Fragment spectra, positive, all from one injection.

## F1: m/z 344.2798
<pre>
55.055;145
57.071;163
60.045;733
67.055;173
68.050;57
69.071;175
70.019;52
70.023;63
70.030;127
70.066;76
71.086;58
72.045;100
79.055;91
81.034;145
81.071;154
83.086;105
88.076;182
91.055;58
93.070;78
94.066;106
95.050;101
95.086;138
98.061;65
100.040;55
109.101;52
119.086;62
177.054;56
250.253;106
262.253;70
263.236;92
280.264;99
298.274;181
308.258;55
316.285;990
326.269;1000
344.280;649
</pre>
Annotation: Composition C19H38NO4+; not identified further. Estimated probability 1.00. CE 27.5.
Annotated peaks: m/z 344.280 C19H38NO4+ precursor; m/z 326.269 C19H36NO3+ (H2O lost); m/z 316.285 C18H38NO3+ (CO lost); m/z 308.258 C19H34NO2+ (2 H2O lost); m/z 298.274 C18H36NO2+ (CH2O2 lost); m/z 280.264 C18H34NO+ (CH2O2 + H2O lost); m/z 263.236 C18H31O+ (CH7NO3 lost); m/z 262.253 C18H32N+ (CH6O4 lost); m/z 250.253 C17H32N+ (C2H6O4 lost); m/z 119.086 C9H11+; m/z 109.101 C8H13+; m/z 100.040 C4H6NO2+; m/z 98.061 C5H8NO+; m/z 95.086 C7H11+; m/z 95.050 C6H7O+; m/z 94.066 C6H8N+; m/z 93.070 C7H9+; m/z 91.055 C7H7+; m/z 88.076 C4H10NO+; m/z 83.086 C6H11+; m/z 81.071 C6H9+; m/z 81.034 C5H5O+; m/z 79.055 C6H7+; m/z 72.045 C3H6NO+; m/z 71.086 C5H11+; m/z 70.066 C4H8N+; m/z 70.030 C3H4NO+; m/z 69.071 C5H9+; m/z 68.050 C4H6N+; m/z 67.055 C5H7+; m/z 60.045 C2H6NO+; m/z 57.071 C4H9+; m/z 55.055 C4H7+

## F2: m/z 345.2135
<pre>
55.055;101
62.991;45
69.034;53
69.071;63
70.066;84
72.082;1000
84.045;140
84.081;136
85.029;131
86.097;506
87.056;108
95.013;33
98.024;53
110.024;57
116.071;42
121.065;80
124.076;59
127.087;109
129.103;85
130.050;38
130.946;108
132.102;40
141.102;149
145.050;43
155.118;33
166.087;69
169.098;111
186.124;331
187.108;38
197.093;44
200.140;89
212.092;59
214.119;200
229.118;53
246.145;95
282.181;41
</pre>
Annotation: Ion C15H29N4O5+, likely [M+H]+ of C15H28N4O5; structure open. Estimated probability 0.96. CE 27.5.
Annotated peaks: m/z 282.181 C14H24N3O3+ (CH5NO2 lost); m/z 246.145 C10H20N3O4+ (C5H9NO lost); m/z 229.118 C10H17N2O4+ (C5H12N2O lost); m/z 214.119 C9H16N3O3+ (C6H13NO2 lost); m/z 212.092 C10H14NO4+ (C5H15N3O lost); m/z 200.140 C9H18N3O2+ (C6H11NO3 lost); m/z 197.093 C9H13N2O3+ (C6H16N2O2 lost); m/z 186.124 C8H16N3O2+ (C7H13NO3 lost); m/z 169.098 C8H13N2O2+ (C7H16N2O3 lost); m/z 166.087 C9H12NO2+ (C6H17N3O3 lost); m/z 145.050 C6H9O4+; m/z 141.102 C7H13N2O+; m/z 132.102 C6H14NO2+; m/z 129.103 C6H13N2O+; m/z 127.087 C6H11N2O+; m/z 124.076 C7H10NO+; m/z 121.065 C8H9O+; m/z 116.071 C5H10NO2+; m/z 110.024 C5H4NO2+; m/z 98.024 C4H4NO2+; m/z 87.056 C3H7N2O+; m/z 86.097 C5H12N+; m/z 85.029 C4H5O2+; m/z 84.081 C5H10N+; m/z 84.045 C4H6NO+; m/z 72.082 C4H10N+; m/z 70.066 C4H8N+; m/z 69.071 C5H9+; m/z 69.034 C4H5O+; m/z 55.055 C4H7+
Ranked candidates for C15H28N4O5 [M+H]+: Asn-Val-Ile, CCC(C)C(NC(=O)C(NC(=O)C(N)CC(N)=O)C(C)C)C(=O)O: 11%; Asn-Val-Leu, CC(C)CC(NC(=O)C(NC(=O)C(N)CC(N)=O)C(C)C)C(=O)O: 5%; something else: 84%

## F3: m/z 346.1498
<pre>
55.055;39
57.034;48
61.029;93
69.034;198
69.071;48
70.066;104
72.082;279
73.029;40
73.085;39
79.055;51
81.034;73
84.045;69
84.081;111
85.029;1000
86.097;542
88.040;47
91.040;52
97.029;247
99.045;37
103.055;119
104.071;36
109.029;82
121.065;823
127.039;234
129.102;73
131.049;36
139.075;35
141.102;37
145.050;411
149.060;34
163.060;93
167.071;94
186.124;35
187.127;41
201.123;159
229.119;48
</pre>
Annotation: Composition C15H24NO8+; not identified further. Estimated probability 1.00. CE 27.5.
Annotated peaks: m/z 167.071 C9H11O3+ (C6H13NO5 lost); m/z 163.060 C6H11O5+ (C9H13NO3 lost); m/z 145.050 C6H9O4+; m/z 127.039 C6H7O3+; m/z 121.065 C8H9O+; m/z 109.029 C6H5O2+; m/z 103.055 C8H7+; m/z 97.029 C5H5O2+; m/z 91.040 C3H7O3+; m/z 85.029 C4H5O2+; m/z 81.034 C5H5O+; m/z 79.055 C6H7+; m/z 73.029 C3H5O2+; m/z 69.071 C5H9+; m/z 69.034 C4H5O+; m/z 61.029 C2H5O2+; m/z 57.034 C3H5O+

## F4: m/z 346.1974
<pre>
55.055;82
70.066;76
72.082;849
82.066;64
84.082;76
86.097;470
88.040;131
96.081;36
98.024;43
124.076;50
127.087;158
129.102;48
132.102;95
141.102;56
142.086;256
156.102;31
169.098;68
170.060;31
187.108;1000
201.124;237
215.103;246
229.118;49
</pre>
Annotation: Ion C15H28N3O6+, likely [M+H]+ of C15H27N3O6; structure open. Likely class: Polypeptides. Estimated probability 0.97. CE 27.5.
Annotated peaks: m/z 229.118 C10H17N2O4+ (C5H11NO2 lost); m/z 215.103 C9H15N2O4+ (C6H13NO2 lost); m/z 201.124 C9H17N2O3+ (C6H11NO3 lost); m/z 187.108 C8H15N2O3+ (C7H13NO3 lost); m/z 169.098 C8H13N2O2+ (C7H15NO4 lost); m/z 142.086 C7H12NO2+; m/z 141.102 C7H13N2O+; m/z 132.102 C6H14NO2+; m/z 129.102 C6H13N2O+; m/z 127.087 C6H11N2O+; m/z 124.076 C7H10NO+; m/z 98.024 C4H4NO2+; m/z 88.040 C3H6NO2+; m/z 86.097 C5H12N+; m/z 84.082 C5H10N+; m/z 82.066 C5H8N+; m/z 72.082 C4H10N+; m/z 70.066 C4H8N+; m/z 55.055 C4H7+
Ranked candidates for C15H27N3O6 [M+H]+: Val-Asp-Ile, CCC(C)C(NC(=O)C(CC(=O)O)NC(=O)C(N)C(C)C)C(=O)O: 9%; Val-Asp-Leu, CC(C)CC(NC(=O)C(CC(=O)O)NC(=O)C(N)C(C)C)C(=O)O: 7%; something else: 84%

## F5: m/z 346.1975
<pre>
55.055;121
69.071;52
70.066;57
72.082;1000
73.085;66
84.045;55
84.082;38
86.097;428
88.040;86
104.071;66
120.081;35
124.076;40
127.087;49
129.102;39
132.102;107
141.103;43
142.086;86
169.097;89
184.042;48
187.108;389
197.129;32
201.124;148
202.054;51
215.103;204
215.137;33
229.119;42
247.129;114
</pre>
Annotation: Ion C15H28N3O6+, likely [M+H]+ of C15H27N3O6; structure open. Likely class: Polypeptides. Estimated probability 0.97. CE 27.5.
Annotated peaks: m/z 247.129 C10H19N2O5+ (C5H9NO lost); m/z 229.119 C10H17N2O4+ (C5H11NO2 lost); m/z 215.103 C9H15N2O4+ (C6H13NO2 lost); m/z 201.124 C9H17N2O3+ (C6H11NO3 lost); m/z 187.108 C8H15N2O3+ (C7H13NO3 lost); m/z 169.097 C8H13N2O2+ (C7H15NO4 lost); m/z 142.086 C7H12NO2+; m/z 141.103 C7H13N2O+; m/z 132.102 C6H14NO2+; m/z 127.087 C6H11N2O+; m/z 124.076 C7H10NO+; m/z 104.071 C4H10NO2+; m/z 88.040 C3H6NO2+; m/z 86.097 C5H12N+; m/z 84.045 C4H6NO+; m/z 72.082 C4H10N+; m/z 70.066 C4H8N+; m/z 69.071 C5H9+; m/z 55.055 C4H7+
Ranked candidates for C15H27N3O6 [M+H]+: Val-Asp-Ile, CCC(C)C(NC(=O)C(CC(=O)O)NC(=O)C(N)C(C)C)C(=O)O: 9%; Val-Asp-Leu, CC(C)CC(NC(=O)C(CC(=O)O)NC(=O)C(N)C(C)C)C(=O)O: 7%; something else: 84%

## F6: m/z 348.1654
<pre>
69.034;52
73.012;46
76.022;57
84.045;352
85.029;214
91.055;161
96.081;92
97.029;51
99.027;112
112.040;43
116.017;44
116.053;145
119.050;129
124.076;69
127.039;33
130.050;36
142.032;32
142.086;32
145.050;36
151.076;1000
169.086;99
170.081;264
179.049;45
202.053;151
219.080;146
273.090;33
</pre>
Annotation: Composition C15H26NO8+; not identified further. Estimated probability 1.00. CE 27.5.
Annotated peaks: m/z 179.049 C13H7O+ (C2H19NO7 lost); m/z 170.081 C8H12NO3+ (C7H14O5 lost); m/z 169.086 C9H13O3+ (C6H13NO5 lost); m/z 151.076 C9H11O2+ (C6H15NO6 lost); m/z 119.050 C8H7O+; m/z 97.029 C5H5O2+; m/z 91.055 C7H7+; m/z 85.029 C4H5O2+; m/z 69.034 C4H5O+

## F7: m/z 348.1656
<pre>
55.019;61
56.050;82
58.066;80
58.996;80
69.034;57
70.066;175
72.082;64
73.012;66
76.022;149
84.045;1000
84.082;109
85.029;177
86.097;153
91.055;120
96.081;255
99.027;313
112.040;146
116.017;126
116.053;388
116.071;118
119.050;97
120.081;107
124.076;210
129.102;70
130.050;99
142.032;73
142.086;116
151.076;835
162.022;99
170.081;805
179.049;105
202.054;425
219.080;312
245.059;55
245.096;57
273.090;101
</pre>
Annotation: Composition C15H26NO8+; not identified further. Estimated probability 1.00. CE 27.5.
Annotated peaks: m/z 179.049 C13H7O+ (C2H19NO7 lost); m/z 170.081 C8H12NO3+ (C7H14O5 lost); m/z 151.076 C9H11O2+ (C6H15NO6 lost); m/z 119.050 C8H7O+; m/z 91.055 C7H7+; m/z 85.029 C4H5O2+; m/z 69.034 C4H5O+; m/z 55.019 C3H3O+

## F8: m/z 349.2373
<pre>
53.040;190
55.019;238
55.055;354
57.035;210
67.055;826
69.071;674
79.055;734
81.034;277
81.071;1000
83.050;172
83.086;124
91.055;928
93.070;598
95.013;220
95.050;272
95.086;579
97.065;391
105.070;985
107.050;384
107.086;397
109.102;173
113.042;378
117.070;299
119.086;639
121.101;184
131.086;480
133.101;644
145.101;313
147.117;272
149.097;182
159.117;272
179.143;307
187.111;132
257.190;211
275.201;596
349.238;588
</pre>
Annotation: Composition C21H33O4+; not identified further. Estimated probability 1.00. CE 27.5.
Annotated peaks: m/z 349.238 C21H33O4+ precursor; m/z 275.201 C18H27O2+ (C3H6O2 lost); m/z 257.190 C18H25O+ (C3H8O3 lost); m/z 187.111 C13H15O+ (C8H18O3 lost); m/z 179.143 C12H19O+ (C9H14O3 lost); m/z 159.117 C12H15+ (C9H18O4 lost); m/z 149.097 C10H13O+; m/z 147.117 C11H15+; m/z 145.101 C11H13+; m/z 133.101 C10H13+; m/z 131.086 C10H11+; m/z 121.101 C9H13+; m/z 119.086 C9H11+; m/z 117.070 C9H9+; m/z 109.102 C8H13+; m/z 107.086 C8H11+; m/z 107.050 C7H7O+; m/z 105.070 C8H9+; m/z 97.065 C6H9O+; m/z 95.086 C7H11+; m/z 95.050 C6H7O+; m/z 95.013 C5H3O2+; m/z 93.070 C7H9+; m/z 91.055 C7H7+; m/z 83.086 C6H11+; m/z 83.050 C5H7O+; m/z 81.071 C6H9+; m/z 81.034 C5H5O+; m/z 79.055 C6H7+; m/z 69.071 C5H9+; m/z 67.055 C5H7+; m/z 57.035 C3H5O+; m/z 55.055 C4H7+; m/z 55.019 C3H3O+; m/z 53.040 C4H5+
Ranked candidates for C21H34O5 [M+H-H2O]+: CCC=CCC1C(=O)C=CC1CCCCCCCC(=O)OCC(O)CO: 38%; something else: 62%

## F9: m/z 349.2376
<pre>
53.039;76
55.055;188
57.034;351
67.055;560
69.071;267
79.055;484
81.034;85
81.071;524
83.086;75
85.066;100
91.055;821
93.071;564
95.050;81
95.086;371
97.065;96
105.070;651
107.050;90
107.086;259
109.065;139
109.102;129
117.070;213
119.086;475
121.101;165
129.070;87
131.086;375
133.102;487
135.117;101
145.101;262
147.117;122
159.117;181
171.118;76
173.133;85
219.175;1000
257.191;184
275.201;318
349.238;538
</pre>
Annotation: Composition C21H33O4+; not identified further. Estimated probability 0.98. CE 27.5.
Annotated peaks: m/z 349.238 C21H33O4+ precursor; m/z 275.201 C18H27O2+ (C3H6O2 lost); m/z 257.191 C18H25O+ (C3H8O3 lost); m/z 219.175 C15H23O+ (C6H10O3 lost); m/z 173.133 C13H17+ (C8H16O4 lost); m/z 171.118 C13H15+ (C8H18O4 lost); m/z 159.117 C12H15+ (C9H18O4 lost); m/z 147.117 C11H15+; m/z 145.101 C11H13+; m/z 135.117 C10H15+; m/z 133.102 C10H13+; m/z 131.086 C10H11+; m/z 129.070 C10H9+; m/z 121.101 C9H13+; m/z 119.086 C9H11+; m/z 117.070 C9H9+; m/z 109.102 C8H13+; m/z 109.065 C7H9O+; m/z 107.086 C8H11+; m/z 107.050 C7H7O+; m/z 105.070 C8H9+; m/z 97.065 C6H9O+; m/z 95.086 C7H11+; m/z 95.050 C6H7O+; m/z 93.071 C7H9+; m/z 91.055 C7H7+; m/z 85.066 C5H9O+; m/z 83.086 C6H11+; m/z 81.071 C6H9+; m/z 81.034 C5H5O+; m/z 79.055 C6H7+; m/z 69.071 C5H9+; m/z 67.055 C5H7+; m/z 57.034 C3H5O+; m/z 55.055 C4H7+; m/z 53.039 C4H5+

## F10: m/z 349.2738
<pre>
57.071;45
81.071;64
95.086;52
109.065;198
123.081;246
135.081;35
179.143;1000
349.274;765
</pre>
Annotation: Composition C22H37O3+; not identified further. Likely class: Fatty Acyls. Estimated probability 1.00. CE 27.5.
Annotated peaks: m/z 349.274 C22H37O3+ precursor; m/z 179.143 C12H19O+ (C10H18O2 lost); m/z 123.081 C8H11O+; m/z 109.065 C7H9O+; m/z 95.086 C7H11+; m/z 81.071 C6H9+; m/z 57.071 C4H9+

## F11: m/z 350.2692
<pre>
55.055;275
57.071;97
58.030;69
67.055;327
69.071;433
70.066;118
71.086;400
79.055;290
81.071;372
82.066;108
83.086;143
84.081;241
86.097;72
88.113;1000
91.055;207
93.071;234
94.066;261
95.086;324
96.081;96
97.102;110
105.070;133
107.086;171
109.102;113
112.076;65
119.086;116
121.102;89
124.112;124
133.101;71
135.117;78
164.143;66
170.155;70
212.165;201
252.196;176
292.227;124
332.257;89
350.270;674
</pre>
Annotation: Composition C21H36NO3+; not identified further. Estimated probability 0.99. CE 27.5.
Annotated peaks: m/z 350.270 C21H36NO3+ precursor; m/z 292.227 C18H30NO2+ (C3H6O lost); m/z 252.196 C15H26NO2+ (C6H10O lost); m/z 212.165 C12H22NO2+ (C9H14O lost); m/z 170.155 C10H20NO+ (C11H16O2 lost); m/z 164.143 C11H18N+ (C10H18O3 lost); m/z 135.117 C10H15+; m/z 133.101 C10H13+; m/z 124.112 C8H14N+; m/z 121.102 C9H13+; m/z 119.086 C9H11+; m/z 112.076 C6H10NO+; m/z 109.102 C8H13+; m/z 107.086 C8H11+; m/z 105.070 C8H9+; m/z 97.102 C7H13+; m/z 96.081 C6H10N+; m/z 95.086 C7H11+; m/z 94.066 C6H8N+; m/z 93.071 C7H9+; m/z 91.055 C7H7+; m/z 88.113 C5H14N+; m/z 86.097 C5H12N+; m/z 84.081 C5H10N+; m/z 83.086 C6H11+; m/z 82.066 C5H8N+; m/z 81.071 C6H9+; m/z 79.055 C6H7+; m/z 71.086 C5H11+; m/z 70.066 C4H8N+; m/z 69.071 C5H9+; m/z 67.055 C5H7+; m/z 58.030 C2H4NO+; m/z 57.071 C4H9+; m/z 55.055 C4H7+

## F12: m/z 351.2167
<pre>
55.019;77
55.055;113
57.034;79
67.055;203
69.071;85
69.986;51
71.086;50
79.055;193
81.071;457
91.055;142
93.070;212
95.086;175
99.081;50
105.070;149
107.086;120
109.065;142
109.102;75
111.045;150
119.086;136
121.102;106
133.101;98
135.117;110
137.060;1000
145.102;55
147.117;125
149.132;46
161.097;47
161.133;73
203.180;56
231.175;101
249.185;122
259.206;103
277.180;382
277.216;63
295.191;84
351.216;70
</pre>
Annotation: Composition C20H31O5+; not identified further. Estimated probability 0.99. CE 27.5.
Annotated peaks: m/z 351.216 C20H31O5+ precursor; m/z 295.191 C17H27O4+ (C3H4O lost); m/z 277.216 C18H29O2+ (C2H2O3 lost); m/z 277.180 C17H25O3+ (C3H6O2 lost); m/z 259.206 C18H27O+ (C2H4O4 lost); m/z 249.185 C16H25O2+ (C4H6O3 lost); m/z 231.175 C16H23O+ (C4H8O4 lost); m/z 203.180 C15H23+ (C5H8O5 lost); m/z 161.133 C12H17+ (C8H14O5 lost); m/z 161.097 C11H13O+ (C9H18O4 lost); m/z 149.132 C11H17+; m/z 147.117 C11H15+; m/z 145.102 C11H13+; m/z 137.060 C8H9O2+; m/z 135.117 C10H15+; m/z 133.101 C10H13+; m/z 121.102 C9H13+; m/z 119.086 C9H11+; m/z 111.045 C6H7O2+; m/z 109.102 C8H13+; m/z 109.065 C7H9O+; m/z 107.086 C8H11+; m/z 105.070 C8H9+; m/z 99.081 C6H11O+; m/z 95.086 C7H11+; m/z 93.070 C7H9+; m/z 91.055 C7H7+; m/z 81.071 C6H9+; m/z 79.055 C6H7+; m/z 71.086 C5H11+; m/z 69.071 C5H9+; m/z 67.055 C5H7+; m/z 57.034 C3H5O+; m/z 55.055 C4H7+; m/z 55.019 C3H3O+

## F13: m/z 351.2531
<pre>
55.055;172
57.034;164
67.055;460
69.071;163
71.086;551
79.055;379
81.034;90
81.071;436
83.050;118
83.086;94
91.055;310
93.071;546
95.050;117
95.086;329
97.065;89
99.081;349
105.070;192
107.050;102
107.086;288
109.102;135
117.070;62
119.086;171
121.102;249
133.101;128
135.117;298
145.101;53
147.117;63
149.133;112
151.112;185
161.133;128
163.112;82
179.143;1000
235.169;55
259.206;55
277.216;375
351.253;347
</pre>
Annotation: Composition C21H35O4+; not identified further. Estimated probability 1.00. CE 27.5.
Annotated peaks: m/z 351.253 C21H35O4+ precursor; m/z 277.216 C18H29O2+ (C3H6O2 lost); m/z 259.206 C18H27O+ (C3H8O3 lost); m/z 235.169 C15H23O2+ (C6H12O2 lost); m/z 179.143 C12H19O+ (C9H16O3 lost); m/z 163.112 C11H15O+ (C10H20O3 lost); m/z 161.133 C12H17+ (C9H18O4 lost); m/z 151.112 C10H15O+; m/z 149.133 C11H17+; m/z 147.117 C11H15+; m/z 145.101 C11H13+; m/z 135.117 C10H15+; m/z 133.101 C10H13+; m/z 121.102 C9H13+; m/z 119.086 C9H11+; m/z 117.070 C9H9+; m/z 109.102 C8H13+; m/z 107.086 C8H11+; m/z 107.050 C7H7O+; m/z 105.070 C8H9+; m/z 99.081 C6H11O+; m/z 97.065 C6H9O+; m/z 95.086 C7H11+; m/z 95.050 C6H7O+; m/z 93.071 C7H9+; m/z 91.055 C7H7+; m/z 83.086 C6H11+; m/z 83.050 C5H7O+; m/z 81.071 C6H9+; m/z 81.034 C5H5O+; m/z 79.055 C6H7+; m/z 71.086 C5H11+; m/z 69.071 C5H9+; m/z 67.055 C5H7+; m/z 57.034 C3H5O+; m/z 55.055 C4H7+

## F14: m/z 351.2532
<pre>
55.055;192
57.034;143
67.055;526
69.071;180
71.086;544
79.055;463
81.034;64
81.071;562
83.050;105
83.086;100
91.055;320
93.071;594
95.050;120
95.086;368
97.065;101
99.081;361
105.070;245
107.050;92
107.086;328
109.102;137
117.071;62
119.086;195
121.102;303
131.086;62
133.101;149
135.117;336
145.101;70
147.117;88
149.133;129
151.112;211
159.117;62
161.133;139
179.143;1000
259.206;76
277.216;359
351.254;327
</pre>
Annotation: Composition C21H35O4+; not identified further. Estimated probability 1.00. CE 27.5.
Annotated peaks: m/z 351.254 C21H35O4+ precursor; m/z 277.216 C18H29O2+ (C3H6O2 lost); m/z 259.206 C18H27O+ (C3H8O3 lost); m/z 179.143 C12H19O+ (C9H16O3 lost); m/z 161.133 C12H17+ (C9H18O4 lost); m/z 159.117 C12H15+ (C9H20O4 lost); m/z 151.112 C10H15O+; m/z 149.133 C11H17+; m/z 147.117 C11H15+; m/z 145.101 C11H13+; m/z 135.117 C10H15+; m/z 133.101 C10H13+; m/z 131.086 C10H11+; m/z 121.102 C9H13+; m/z 119.086 C9H11+; m/z 117.071 C9H9+; m/z 109.102 C8H13+; m/z 107.086 C8H11+; m/z 107.050 C7H7O+; m/z 105.070 C8H9+; m/z 99.081 C6H11O+; m/z 97.065 C6H9O+; m/z 95.086 C7H11+; m/z 95.050 C6H7O+; m/z 93.071 C7H9+; m/z 91.055 C7H7+; m/z 83.086 C6H11+; m/z 83.050 C5H7O+; m/z 81.071 C6H9+; m/z 81.034 C5H5O+; m/z 79.055 C6H7+; m/z 71.086 C5H11+; m/z 69.071 C5H9+; m/z 67.055 C5H7+; m/z 57.034 C3H5O+; m/z 55.055 C4H7+

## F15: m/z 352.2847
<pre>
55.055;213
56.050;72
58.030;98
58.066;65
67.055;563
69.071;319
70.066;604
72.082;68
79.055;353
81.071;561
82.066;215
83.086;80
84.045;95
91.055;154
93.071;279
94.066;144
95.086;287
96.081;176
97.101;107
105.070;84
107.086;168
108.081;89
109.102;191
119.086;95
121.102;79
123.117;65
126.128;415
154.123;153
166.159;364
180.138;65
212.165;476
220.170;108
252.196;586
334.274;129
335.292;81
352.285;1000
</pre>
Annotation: Composition C21H38NO3+; not identified further. Estimated probability 1.00. CE 27.5.
Annotated peaks: m/z 352.285 C21H38NO3+ precursor; m/z 334.274 C21H36NO2+ (H2O lost); m/z 252.196 C15H26NO2+ (C6H12O lost); m/z 220.170 C14H22NO+ (C7H16O2 lost); m/z 212.165 C12H22NO2+ (C9H16O lost); m/z 180.138 C11H18NO+ (C10H20O2 lost); m/z 166.159 C11H20N+ (C10H18O3 lost); m/z 154.123 C9H16NO+ (C12H22O2 lost); m/z 126.128 C8H16N+; m/z 123.117 C9H15+; m/z 121.102 C9H13+; m/z 119.086 C9H11+; m/z 109.102 C8H13+; m/z 108.081 C7H10N+; m/z 107.086 C8H11+; m/z 105.070 C8H9+; m/z 97.101 C7H13+; m/z 96.081 C6H10N+; m/z 95.086 C7H11+; m/z 94.066 C6H8N+; m/z 93.071 C7H9+; m/z 91.055 C7H7+; m/z 84.045 C4H6NO+; m/z 83.086 C6H11+; m/z 82.066 C5H8N+; m/z 81.071 C6H9+; m/z 79.055 C6H7+; m/z 72.082 C4H10N+; m/z 70.066 C4H8N+; m/z 69.071 C5H9+; m/z 67.055 C5H7+; m/z 58.066 C3H8N+; m/z 58.030 C2H4NO+; m/z 56.050 C3H6N+; m/z 55.055 C4H7+

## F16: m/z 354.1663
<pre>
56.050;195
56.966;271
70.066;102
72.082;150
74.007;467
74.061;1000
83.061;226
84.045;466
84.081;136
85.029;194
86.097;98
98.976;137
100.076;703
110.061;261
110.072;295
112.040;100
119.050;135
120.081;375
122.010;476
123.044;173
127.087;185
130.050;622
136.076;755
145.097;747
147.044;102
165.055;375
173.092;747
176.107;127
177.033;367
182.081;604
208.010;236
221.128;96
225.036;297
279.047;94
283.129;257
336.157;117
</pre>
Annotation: Ion C16H24N3O6+, likely [M+H]+ of C16H23N3O6; structure open. Estimated probability 0.93. CE 27.5.
Annotated peaks: m/z 283.129 C13H19N2O5+ (C3H5NO lost); m/z 221.128 C12H17N2O2+ (C4H7NO4 lost); m/z 182.081 C9H12NO3+ (C7H12N2O3 lost); m/z 176.107 C11H14NO+ (C5H10N2O5 lost); m/z 173.092 C7H13N2O3+ (C9H11NO3 lost); m/z 165.055 C9H9O3+ (C7H15N3O3 lost); m/z 147.044 C9H7O2+; m/z 145.097 C6H13N2O2+; m/z 136.076 C8H10NO+; m/z 130.050 C5H8NO3+; m/z 127.087 C6H11N2O+; m/z 123.044 C7H7O2+; m/z 120.081 C8H10N+; m/z 119.050 C8H7O+; m/z 112.040 C5H6NO2+; m/z 110.072 C5H8N3+; m/z 110.061 C6H8NO+; m/z 100.076 C5H10NO+; m/z 86.097 C5H12N+; m/z 85.029 C4H5O2+; m/z 84.081 C5H10N+; m/z 84.045 C4H6NO+; m/z 83.061 C4H7N2+; m/z 74.061 C3H8NO+; m/z 72.082 C4H10N+; m/z 70.066 C4H8N+; m/z 56.050 C3H6N+
Ranked candidates for C16H23N3O6 [M+H]+: Thr-Ala-Tyr, CC(NC(=O)C(N)C(C)O)C(=O)NC(Cc1ccc(O)cc1)C(=O)O: 10%; Ala-Thr-Tyr, CC(N)C(=O)NC(C(=O)NC(Cc1ccc(O)cc1)C(=O)O)C(C)O: 10%; something else: 80%

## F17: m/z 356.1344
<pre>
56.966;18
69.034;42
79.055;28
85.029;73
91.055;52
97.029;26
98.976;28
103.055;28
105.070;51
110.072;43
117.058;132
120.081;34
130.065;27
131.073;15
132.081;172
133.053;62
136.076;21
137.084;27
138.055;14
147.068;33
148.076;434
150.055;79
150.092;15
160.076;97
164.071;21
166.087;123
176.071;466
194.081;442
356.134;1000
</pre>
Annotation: Composition C16H22NO8+; not identified further. Estimated probability 0.99. CE 27.5.
Annotated peaks: m/z 356.134 C16H22NO8+ precursor; m/z 194.081 C10H12NO3+ (C6H10O5 lost); m/z 176.071 C10H10NO2+ (C6H12O6 lost); m/z 166.087 C9H12NO2+ (C7H10O6 lost); m/z 164.071 C9H10NO2+ (C7H12O6 lost); m/z 160.076 C10H10NO+ (C6H12O7 lost); m/z 150.055 C8H8NO2+; m/z 148.076 C9H10NO+; m/z 136.076 C8H10NO+; m/z 133.053 C8H7NO+•; m/z 132.081 C9H10N+; m/z 130.065 C9H8N+; m/z 120.081 C8H10N+; m/z 117.058 C8H7N+•; m/z 105.070 C8H9+; m/z 103.055 C8H7+; m/z 97.029 C5H5O2+; m/z 91.055 C7H7+; m/z 85.029 C4H5O2+; m/z 79.055 C6H7+; m/z 69.034 C4H5O+

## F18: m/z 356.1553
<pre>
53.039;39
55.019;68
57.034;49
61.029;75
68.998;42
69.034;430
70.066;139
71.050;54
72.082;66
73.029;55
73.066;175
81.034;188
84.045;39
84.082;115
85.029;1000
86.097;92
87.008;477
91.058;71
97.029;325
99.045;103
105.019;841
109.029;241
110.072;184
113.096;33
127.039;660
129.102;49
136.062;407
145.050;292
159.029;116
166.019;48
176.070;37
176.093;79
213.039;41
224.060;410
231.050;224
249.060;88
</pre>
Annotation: Ion C13H26NO10+, likely [M+NH4]+ of C13H22O10; structure open. Estimated probability 0.97. CE 27.5.
Annotated peaks: m/z 159.029 C6H7O5+ (C7H19NO5 lost); m/z 145.050 C6H9O4+; m/z 127.039 C6H7O3+; m/z 109.029 C6H5O2+; m/z 105.019 C3H5O4+; m/z 99.045 C5H7O2+; m/z 97.029 C5H5O2+; m/z 87.008 C3H3O3+; m/z 85.029 C4H5O2+; m/z 81.034 C5H5O+; m/z 73.066 C4H9O+; m/z 73.029 C3H5O2+; m/z 71.050 C4H7O+; m/z 69.034 C4H5O+; m/z 68.998 C3HO2+; m/z 61.029 C2H5O2+; m/z 57.034 C3H5O+; m/z 55.019 C3H3O+

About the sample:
Species named by the depositors: Allium macrostemon
Acquired on: Q Exactive
Data set: Reference metabolome of Allium macrostemon, several tissues, redundant spectra removed
